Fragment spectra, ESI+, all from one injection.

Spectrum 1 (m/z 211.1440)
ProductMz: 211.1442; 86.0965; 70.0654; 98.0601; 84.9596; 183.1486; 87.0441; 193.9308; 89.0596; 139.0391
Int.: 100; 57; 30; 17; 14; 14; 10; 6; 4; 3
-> Characteristic ions: 86.0965 leucine/isoleucine immonium, 70.0654 pyrrolinium (proline/pyrrolidine immonium). Tentative: Cyclo(proline-leucine) (C11H18N2O2, [M+H]+), CC(C)CC1N=C(O)C2CCCN2C1=O, or a close isomer. (Carboxylic acids and derivatives). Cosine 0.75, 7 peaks. tR 532 s.

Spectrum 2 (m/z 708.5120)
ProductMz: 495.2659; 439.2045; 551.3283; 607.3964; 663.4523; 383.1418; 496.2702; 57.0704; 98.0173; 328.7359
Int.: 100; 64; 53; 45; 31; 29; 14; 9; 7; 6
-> Unassigned. tR 453 s.

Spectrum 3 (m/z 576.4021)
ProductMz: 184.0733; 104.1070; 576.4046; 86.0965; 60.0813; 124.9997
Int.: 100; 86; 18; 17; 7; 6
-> Main product ions: 184.0733 C5H15NO4P+, 104.1070 C5H14NO+, 86.0965 C5H12N+, 60.0813 C3H10N+. Lipid: LPC 22:2 (C30H58NO7P, [M+H]+). tR 299 s.

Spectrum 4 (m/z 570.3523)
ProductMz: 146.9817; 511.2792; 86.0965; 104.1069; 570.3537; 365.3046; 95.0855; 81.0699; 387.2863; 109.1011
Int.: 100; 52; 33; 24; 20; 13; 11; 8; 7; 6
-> Fragments: 511.2792 C25H45NaO7P+, 365.3046 C23H41O3+, 146.9817 C2H5NaO4P+, 104.1069 C5H14NO+, 95.0855 C7H11+, 86.0965 C5H12N+. Ion C28H54NNaO7P+, likely [M+Na]+ of C28H54NO7P; structure open. Class: Glycerophospholipids. (p = 0.93). tR 272 s.

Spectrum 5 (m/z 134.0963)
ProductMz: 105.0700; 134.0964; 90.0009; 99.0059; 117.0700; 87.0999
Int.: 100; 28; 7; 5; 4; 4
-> Assigned ions: 117.0700 C9H9+, 105.0700 C8H9+. Ion formula C9H12N+; adduct and structure open. (p = 1.00). tR 434 s.

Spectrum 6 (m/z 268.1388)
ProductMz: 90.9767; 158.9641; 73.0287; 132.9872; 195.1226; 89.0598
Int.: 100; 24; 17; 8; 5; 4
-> No confident match or formula. tR 470 s.

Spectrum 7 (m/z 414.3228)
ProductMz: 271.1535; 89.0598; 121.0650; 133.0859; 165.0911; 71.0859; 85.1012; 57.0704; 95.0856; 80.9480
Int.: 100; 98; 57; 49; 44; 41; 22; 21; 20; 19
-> Peaks explained: 271.1535 C14H23O5+, 165.0911 C10H13O2+, 121.0650 C8H9O+, 71.0859 C5H11+. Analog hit: MG 18:3 | [M+NH4]+ | delta +44.0262 | +C2H4O. That gives C23H40O5 ([M+NH4]+). The scaffold is a hypothesis. tR 288 s.

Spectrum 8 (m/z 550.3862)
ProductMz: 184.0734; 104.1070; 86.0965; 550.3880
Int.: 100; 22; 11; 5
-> Main product ions: 184.0734 C5H15NO4P+, 104.1070 C5H14NO+, 86.0965 C5H12N+. Lipid: LPC 20:1 (C28H56NO7P, [M+H]+). tR 289 s.

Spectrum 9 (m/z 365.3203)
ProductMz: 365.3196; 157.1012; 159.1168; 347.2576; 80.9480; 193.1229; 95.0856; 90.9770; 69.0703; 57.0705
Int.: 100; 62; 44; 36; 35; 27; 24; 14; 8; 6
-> Ion formula C27H41+; adduct and structure open. Another ion of the same compound would help confirm this. (p = 0.97). tR 315 s.

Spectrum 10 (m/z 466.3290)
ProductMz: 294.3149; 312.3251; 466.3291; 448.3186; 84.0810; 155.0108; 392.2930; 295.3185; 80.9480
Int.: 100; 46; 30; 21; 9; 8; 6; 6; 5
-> Main product ions: 448.3186 C23H47NO5P+, 312.3251 C20H42NO+, 294.3149 C20H40N+, 84.0810 C5H10N+. Ion C23H49NO6P+, likely [M+H]+ of C23H48NO6P; structure open. Class: Glycerophospholipids. (p = 0.96). tR 291 s.

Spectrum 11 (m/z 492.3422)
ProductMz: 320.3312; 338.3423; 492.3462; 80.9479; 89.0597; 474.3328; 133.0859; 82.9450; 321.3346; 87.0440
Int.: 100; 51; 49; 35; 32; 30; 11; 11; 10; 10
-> Assigned ions: 474.3328 C25H49NO5P+, 338.3423 C22H44NO+, 320.3312 C22H42N+, 87.0440 C4H7O2+. Ion formula C25H51NO6P+; adduct and structure open. (p = 0.99). tR 295 s.

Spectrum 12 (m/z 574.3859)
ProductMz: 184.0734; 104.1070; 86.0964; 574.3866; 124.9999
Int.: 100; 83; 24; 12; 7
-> Peaks explained: 184.0734 C5H15NO4P+, 104.1070 C5H14NO+. lysophosphatidylcholine; LPC 22:3; C30H56NO7P; [M+H]+. tR 282 s.

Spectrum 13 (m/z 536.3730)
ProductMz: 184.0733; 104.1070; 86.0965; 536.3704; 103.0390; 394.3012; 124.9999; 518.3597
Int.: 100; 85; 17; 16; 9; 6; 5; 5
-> Main product ions: 184.0733 C5H15NO4P+, 104.1070 C5H14NO+, 103.0390 C4H7O3+, 86.0965 C5H12N+. Lipid: LPC 19:1 (C27H54NO7P, [M+H]+). The chain is known only by its carbons and double bonds. tR 283 s.

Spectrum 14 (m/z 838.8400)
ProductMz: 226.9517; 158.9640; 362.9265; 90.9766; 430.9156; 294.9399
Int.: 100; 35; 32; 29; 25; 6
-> Unknown. tR 493 s.

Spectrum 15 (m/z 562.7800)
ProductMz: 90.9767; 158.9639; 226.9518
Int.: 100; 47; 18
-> Not annotated. tR 474 s.

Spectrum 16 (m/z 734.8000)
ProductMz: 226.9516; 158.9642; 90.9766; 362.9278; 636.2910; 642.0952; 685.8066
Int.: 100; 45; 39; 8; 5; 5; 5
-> No annotation. tR 470 s.

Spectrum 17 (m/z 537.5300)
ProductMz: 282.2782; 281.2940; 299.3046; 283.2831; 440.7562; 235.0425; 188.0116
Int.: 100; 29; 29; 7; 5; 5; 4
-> Not annotated. tR 422 s.

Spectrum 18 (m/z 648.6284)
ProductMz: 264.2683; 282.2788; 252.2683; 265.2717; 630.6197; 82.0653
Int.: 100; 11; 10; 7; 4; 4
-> Fragment formulas: 630.6197 C42H80NO2+, 282.2788 C18H36NO+, 264.2683 C18H34N+, 252.2683 C17H34N+. Lipid: Cer 18:1;O2/24:1 (C42H81NO3, [M+H]+). tR 410 s.

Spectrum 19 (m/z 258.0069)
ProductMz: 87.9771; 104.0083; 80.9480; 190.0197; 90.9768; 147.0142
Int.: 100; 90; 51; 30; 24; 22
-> Unassigned. tR 447 s.

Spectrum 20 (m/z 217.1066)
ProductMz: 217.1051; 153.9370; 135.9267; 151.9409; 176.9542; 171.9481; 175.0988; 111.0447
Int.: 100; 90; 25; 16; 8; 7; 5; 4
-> Unknown. tR 409 s.

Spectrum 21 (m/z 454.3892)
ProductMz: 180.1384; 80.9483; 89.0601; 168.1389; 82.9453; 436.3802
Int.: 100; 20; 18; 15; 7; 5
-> Peaks explained: 180.1384 C11H18NO+, 168.1389 C10H18NO+. Ion formula probably C27H52NO4+. (p = 0.84). tR 316 s.

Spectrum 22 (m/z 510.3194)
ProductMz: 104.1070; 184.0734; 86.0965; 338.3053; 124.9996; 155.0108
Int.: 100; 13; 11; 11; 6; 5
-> Fragments: 338.3053 C21H40NO2+, 184.0734 C5H15NO4P+, 104.1070 C5H14NO+, 86.0965 C5H12N+. Ion formula C24H49NO8P+; adduct and structure open. Class: Glycerophospholipids. (p = 1.00). tR 292 s.

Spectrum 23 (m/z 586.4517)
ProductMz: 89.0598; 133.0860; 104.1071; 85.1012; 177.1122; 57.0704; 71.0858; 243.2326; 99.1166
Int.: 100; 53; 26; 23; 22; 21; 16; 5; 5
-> Peaks explained: 177.1122 C8H17O4+, 133.0860 C6H13O3+, 89.0598 C4H9O2+, 85.1012 C6H13+, 71.0858 C5H11+, 57.0704 C4H9+. Ion formula C29H64NO10+; adduct and structure open. Class: Organooxygen compounds. (p = 1.00). tR 278 s.

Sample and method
Source given for the study: environmental samples
MS platform: Q Exactive
Preparation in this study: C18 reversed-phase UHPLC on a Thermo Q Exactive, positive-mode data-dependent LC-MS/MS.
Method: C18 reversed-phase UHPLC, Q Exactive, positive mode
Project: EMP 500 Metabolomics
MassIVE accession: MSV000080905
